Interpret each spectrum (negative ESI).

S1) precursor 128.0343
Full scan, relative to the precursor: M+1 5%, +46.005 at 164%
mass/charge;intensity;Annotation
85.0285;2.5;C4H5O2-
88.0394;15.2;
128.0344;100.0;precursor
ID: The ion is C5H6NO3-. (p = 0.91). Retention time: 42 s. Energy setting: 40.

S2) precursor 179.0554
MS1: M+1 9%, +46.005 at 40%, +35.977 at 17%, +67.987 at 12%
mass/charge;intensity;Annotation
59.0128;8.2;C2H3O2-
72.0082;10.2;
73.0282;10.7;C3H5O2-
89.0233;100.0;C3H5O3-
93.0341;9.7;
119.0490;20.0;
122.8934;12.4;
148.8793;5.9;
163.0410;33.6;
179.0546;16.9;precursor
ID: The ion is C6H11O6-. (p = 0.90). Retention time: 47 s. Energy setting: 40.

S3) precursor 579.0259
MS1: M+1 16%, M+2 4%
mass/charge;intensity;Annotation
78.9579;100.0;O3P-
96.9685;21.5;H2O4P-
111.0191;31.9;C4H3N2O2-
138.9778;3.0;
158.9244;72.9;
174.9802;3.0;
192.9899;2.3;
211.0012;2.9;
254.9907;20.1;
272.9565;11.9;
305.0191;4.2;C14H10O6P-
323.0279;32.6;C7H17O10P2-
324.0320;3.4;
384.9837;8.9;
402.9937;56.7;C9H13N2O12P2-
403.9949;4.4;
579.0263;48.1;precursor
ID: The ion is C15H21N2O18P2-. (p = 0.99). Retention time: 41 s. Energy setting: 40.

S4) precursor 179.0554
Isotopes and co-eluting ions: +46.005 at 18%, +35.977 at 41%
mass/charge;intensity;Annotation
59.0129;10.6;C2H3O2-
73.0282;11.1;C3H5O2-
78.9587;12.4;
89.0233;100.0;C3H5O3-
106.9355;10.1;
119.0498;16.5;
122.8930;24.4;
141.8668;7.9;
143.8635;8.6;
154.9148;7.8;
160.0625;8.2;
161.0437;8.8;C6H9O5-
163.0394;26.3;
179.0544;14.4;precursor
ID: The ion is C6H11O6-. (p = 0.90). Retention time: 40 s. Energy setting: 40.

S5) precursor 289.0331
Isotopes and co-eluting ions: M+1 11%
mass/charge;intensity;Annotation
78.9580;42.3;O3P-
89.0232;4.2;C3H5O3-
92.9268;8.9;
94.9242;25.1;
96.9686;100.0;H2O4P-
125.8736;3.8;
129.0041;4.1;CH5O7-
138.9787;5.1;C2H4O5P-
146.9824;3.9;
152.8825;8.4;
154.9241;4.2;
160.8418;3.3;
168.9935;3.1;
199.0028;11.4;
201.0246;9.4;
223.9798;2.7;
289.0340;20.9;precursor
ID: C7H14O10P-; most likely C7H15O10P as [M-H]-. No structure assigned. (p = 0.98). Retention time: 47 s. Energy setting: 40.
Structure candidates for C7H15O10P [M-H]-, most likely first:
  O=CC(O)C(O)C(O)C(O)C(O)COP(=O)(O)O (0.11)
  O=P(O)(O)OCC1OC(O)(CO)C(O)C(O)C1O (0.06)
  not listed (0.83)

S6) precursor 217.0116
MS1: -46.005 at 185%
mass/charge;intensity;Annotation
78.1121;2.9;
78.9579;61.4;O3P-
89.0233;100.0;C3H5O3-
90.0268;3.3;
96.9695;83.9;H2O4P-
105.0196;2.8;
129.8663;5.5;
168.0428;13.3;
180.9203;2.9;
198.9185;14.5;
ID: The ion is C4H10O8P-. Class: Organic phosphoric acids and derivatives. (p = 0.99). Retention time: 47 s. Energy setting: 40.

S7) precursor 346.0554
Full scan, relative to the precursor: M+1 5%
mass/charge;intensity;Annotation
78.9580;100.0;O3P-
92.9271;2.6;
96.9686;28.2;H2O4P-
134.0462;16.6;C5H4N5-
135.0296;4.1;
150.9802;2.1;
211.0012;16.3;C6H4N4O3P-
346.0547;43.6;precursor
ID: [M-H]- of adenosine 5'-monophosphate (C10H14N5O7P); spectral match. Nc1ncnc2c1ncn2C1OC(COP(=O)(O)O)C(O)C1O The spectrum does not separate it from 3'-AMP (Nc1ncnc2c1ncn2C1OC(CO)C(OP(=O)(O)O)C1O). Retention time: 46 s. Energy setting: 40.

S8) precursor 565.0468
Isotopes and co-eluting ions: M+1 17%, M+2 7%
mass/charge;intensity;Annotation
78.9579;100.0;O3P-
96.9685;37.9;H2O4P-
111.0186;10.7;C4H3N2O2-
138.9785;3.9;C2H4O5P-
150.9796;4.1;C3H4O5P-
158.9243;22.4;
176.9346;2.1;
211.0006;7.5;C5H8O7P-
217.1114;2.0;
241.0136;8.4;
272.9557;7.7;
280.0228;3.5;
305.0162;2.2;C9H10N2O8P-
320.9749;4.7;C8H6N2O10P-
323.0282;86.7;C7H17O10P2-
324.0291;7.2;
384.9806;5.5;C9H11N2O11P2-
565.0461;55.3;precursor
ID: Uridine diphosphate glucose, C15H24N2O17P2, [M-H]-, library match (level 2). SMILES O=c1ccn(C2OC(COP(=O)(O)OP(=O)(O)OC3OC(CO)C(O)C(O)C3O)C(O)C2O)c(=O)[nH]1 Regioisomers cannot be ruled out by MS2. Retention time: 39 s. Energy setting: 40.

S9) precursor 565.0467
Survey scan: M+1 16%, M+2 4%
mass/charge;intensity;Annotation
78.9579;100.0;O3P-
96.9685;35.1;H2O4P-
111.0193;9.0;C4H3N2O2-
138.9796;3.8;C2H4O5P-
150.9793;2.5;C3H4O5P-
158.9243;19.1;
211.0005;5.6;C5H8O7P-
215.0264;3.6;
241.0141;9.9;C5H11N2O5P2-
272.9570;8.6;
303.1165;3.0;
320.9764;4.6;C6H11O11P2-
322.9385;2.2;
323.0281;74.7;C7H17O10P2-
324.0295;5.4;
330.0232;2.1;
384.9846;5.5;C14H11O9P2-
403.0016;2.2;
565.0479;45.8;precursor
ID: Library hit: Uridine diphosphate glucose; C15H24N2O17P2; [M-H]-; C1(O)C(O)C(CO)OC(OP(=O)(O)OP(=O)(O)OCC2OC(n3ccc(=O)[nH]c3=O)C(O)C2O)C1O. No standard was run, so an isomer is possible. Retention time: 43 s. Energy setting: 40.

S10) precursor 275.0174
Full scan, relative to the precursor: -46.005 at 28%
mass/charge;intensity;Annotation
71.0133;3.7;C3H3O2-
78.9579;75.3;O3P- metaphosphate
89.0241;6.2;
94.9238;4.2;
96.9687;100.0;H2O4P- dihydrogen phosphate
99.0079;5.7;C4H3O3-
107.8770;2.9;
129.0183;5.6;C5H5O4-
154.9284;15.6;
177.0396;7.1;C6H9O6- (piece *CC(O)C(O)C(O)C(O)C(=O)O)
256.7901;3.1;
256.8725;3.6;
257.0057;5.9;C6H10O9P-
275.0174;49.9;precursor
ID: [M-H]-, C6H13O10P, O=C(O)C(O)C(O)C(O)C(O)COP(=O)(O)O, 6-phosphogluconic acid [level 2]. Retention time: 40 s. Energy setting: 40.

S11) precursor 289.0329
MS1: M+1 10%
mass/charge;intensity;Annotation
78.9580;37.9;O3P-
92.9267;6.2;
94.9241;11.3;
96.9685;100.0;H2O4P-
136.9160;2.1;
138.9798;5.6;C2H4O5P-
154.9285;6.2;
199.0008;11.1;C4H8O7P-
289.0323;22.5;precursor
ID: C7H14O10P-; most likely C7H15O10P as [M-H]-. No structure assigned. (p = 0.99). Retention time: 37 s. Energy setting: 40.
Structure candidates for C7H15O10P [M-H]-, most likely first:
  O=CC(O)C(O)C(O)C(O)C(O)COP(=O)(O)O (0.11)
  O=P(O)(O)OCC1OC(O)(CO)C(O)C(O)C1O (0.06)
  not listed (0.83)

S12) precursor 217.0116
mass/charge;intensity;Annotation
70.0980;2.3;
78.9579;73.0;O3P-
89.0233;91.0;C3H5O3-
96.9585;18.7;
96.9695;100.0;H2O4P-
129.8658;8.6;
168.0424;15.9;
173.0900;5.8;
198.9178;19.0;
ID: The ion is C4H10O8P-. (p = 0.99). Retention time: 44 s. Energy setting: 40.

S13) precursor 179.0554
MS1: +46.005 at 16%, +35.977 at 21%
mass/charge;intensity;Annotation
59.0126;12.3;C2H3O2-
73.0285;15.7;C3H5O2-
78.9574;8.4;
80.9626;6.2;
87.0071;6.9;
87.0539;5.8;
89.0233;100.0;C3H5O3-
97.0068;5.1;
119.0492;14.1;
122.8937;14.8;
124.8908;6.4;
144.8711;5.9;
163.0400;24.1;
179.0553;19.0;precursor
ID: The ion is C6H11O6-. (p = 0.90). Retention time: 43 s. Energy setting: 40.

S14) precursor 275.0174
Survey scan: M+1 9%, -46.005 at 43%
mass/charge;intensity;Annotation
71.0123;6.2;
78.9579;72.9;O3P- metaphosphate
96.9686;100.0;H2O4P- dihydrogen phosphate
129.0171;7.2;
136.9156;6.6;
154.9273;15.6;
177.0386;8.1;C6H9O6- (piece *CC(O)C(O)C(O)C(O)C(=O)O)
198.9052;5.0;
257.0070;7.4;
275.0175;52.3;precursor
ID: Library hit: 6-phosphogluconic acid; C6H13O10P; [M-H]-; O=C(O)C(O)C(O)C(O)C(O)COP(=O)(O)O. Retention time: 44 s. Energy setting: 40.

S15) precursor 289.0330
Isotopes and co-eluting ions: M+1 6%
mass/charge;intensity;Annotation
78.9580;40.6;O3P-
89.0235;3.4;
92.9266;5.9;
94.9235;9.3;
96.9686;100.0;H2O4P-
129.0041;2.7;
133.0135;2.1;
138.9798;4.5;C2H4O5P-
154.9261;4.7;
168.9889;2.2;
198.9017;2.0;
199.0018;13.6;
201.0253;10.3;
211.7871;10.5;
289.0338;22.4;precursor
ID: C7H14O10P-; most likely C7H15O10P as [M-H]-. No structure assigned. (p = 0.98). Retention time: 40 s. Energy setting: 40.
Structure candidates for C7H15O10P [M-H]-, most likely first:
  O=CC(O)C(O)C(O)C(O)C(O)COP(=O)(O)O (0.11)
  O=P(O)(O)OCC1OC(O)(CO)C(O)C(O)C1O (0.06)
  not listed (0.83)

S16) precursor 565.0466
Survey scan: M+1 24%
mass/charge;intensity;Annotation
78.9579;100.0;O3P-
89.9157;3.9;
96.9684;43.6;H2O4P-
111.0191;7.7;C4H3N2O2-
150.9801;7.2;C3H4O5P-
158.9250;26.3;
192.9887;5.7;C5H6O6P-
241.0113;12.2;C6H10O8P-
272.9547;10.4;
320.9775;4.6;
323.0280;89.9;C7H17O10P2-
324.0341;9.5;
389.0977;4.3;
397.9452;4.0;
565.0474;60.1;precursor
ID: Level 2: Uridine diphosphate glucose | C15H24N2O17P2 | [M-H]- | O=c1ccn(C2OC(COP(=O)(O)OP(=O)(O)OC3OC(CO)C(O)C(O)C3O)C(O)C2O)c(=O)[nH]1 A positional isomer or stereoisomer could give the same spectrum. Retention time: 46 s. Energy setting: 40.

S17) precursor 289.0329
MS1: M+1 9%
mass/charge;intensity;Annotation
52.0421;2.5;
78.9580;38.5;O3P-
92.9269;6.9;
94.9120;2.3;
94.9243;11.5;
96.9686;100.0;H2O4P-
129.0034;7.1;CH5O7-
138.9791;6.0;C2H4O5P-
152.8824;4.0;
154.9273;4.7;
160.8417;4.9;
168.9918;4.4;
199.0044;13.6;
201.0242;16.4;
289.0324;21.6;precursor
ID: C7H14O10P-; most likely C7H15O10P as [M-H]-. No structure assigned. Class: Organooxygen compounds. (p = 0.98). Retention time: 43 s. Energy setting: 40.
Structure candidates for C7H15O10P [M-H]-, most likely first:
  O=CC(O)C(O)C(O)C(O)C(O)COP(=O)(O)O (0.11)
  O=P(O)(O)OCC1OC(O)(CO)C(O)C(O)C1O (0.06)
  not listed (0.83)

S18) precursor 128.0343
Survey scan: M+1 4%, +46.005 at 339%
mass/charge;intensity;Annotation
58.0287;4.3;C2H4NO-
88.0393;16.9;
107.9328;1.3;
113.9056;1.4;
128.0344;100.0;precursor
ID: The ion is C5H6NO3-. (p = 0.92). Retention time: 45 s. Energy setting: 40.

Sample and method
Organism or sample type: Homo sapiens
Instrument: Thermo Q Exactive HF-X Orbitrap
Preparation in this study: Cells quenched in liquid nitrogen, ground and extracted with methanol:water 4:1 with internal standards, ultrasonicated, centrifuged; reversed-phase UPLC (HSS T3) with Q Exactive HF-X, positive and negative ion modes.
Sample metadata: strain: SNU-668 Erastin-resistant; genotype: ESRP1 knockdown (shRNA); material: gastric cancer cells; method: negative ion mode; chromatography: Reversed phase; ACQUITY UPLC HSS T3 (100 x 2.1 mm, 1.8 µm)
Dataset: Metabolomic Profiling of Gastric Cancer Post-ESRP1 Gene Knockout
